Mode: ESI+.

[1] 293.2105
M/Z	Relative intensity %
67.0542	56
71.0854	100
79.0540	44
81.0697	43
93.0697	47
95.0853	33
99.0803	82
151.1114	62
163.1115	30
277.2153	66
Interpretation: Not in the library, but it fragments like FA 18:3;O offset by -2.0157 = -H2. Likely C18H28O3, observed as [M+H]+. Likely change: two fewer hydrogens (one more ring or double bond). The formula is firmer than the structure. RT 380 s.

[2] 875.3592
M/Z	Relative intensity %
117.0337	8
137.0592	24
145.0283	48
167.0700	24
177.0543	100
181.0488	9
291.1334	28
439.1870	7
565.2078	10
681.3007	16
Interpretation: No confident match or formula. RT 320 s.

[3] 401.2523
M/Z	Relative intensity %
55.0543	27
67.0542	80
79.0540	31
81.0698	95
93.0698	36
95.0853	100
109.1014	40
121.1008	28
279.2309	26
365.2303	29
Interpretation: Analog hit: FA 18:1;O2 | [M+H]+ | delta +86.0004 | +C3H2O3. So [M+H]+ of C21H36O7. The link is tentative. RT 329 s.

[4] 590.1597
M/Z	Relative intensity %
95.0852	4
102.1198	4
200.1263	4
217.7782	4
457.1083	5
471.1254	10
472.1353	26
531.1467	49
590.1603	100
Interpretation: Unassigned. RT 342 s.

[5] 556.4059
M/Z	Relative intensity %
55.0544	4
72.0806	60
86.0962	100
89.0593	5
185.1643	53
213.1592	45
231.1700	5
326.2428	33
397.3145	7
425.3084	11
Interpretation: Ion C28H54N5O6+, likely [M+H]+ of C28H53N5O6; structure open. (p = 0.99). RT 292 s.

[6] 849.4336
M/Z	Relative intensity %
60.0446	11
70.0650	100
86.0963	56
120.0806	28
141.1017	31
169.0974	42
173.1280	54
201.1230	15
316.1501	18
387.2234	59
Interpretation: Ion C39H61N8O13+, likely [M+H]+ of C39H60N8O13; structure open. Likely class: Polypeptides. (p = 0.92). RT 275 s.

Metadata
Species: Mus musculus
Instrument: Q Exactive
This injection: material: feces; extract: 70% methanol
Title: BAAT knockout mouse metabolome
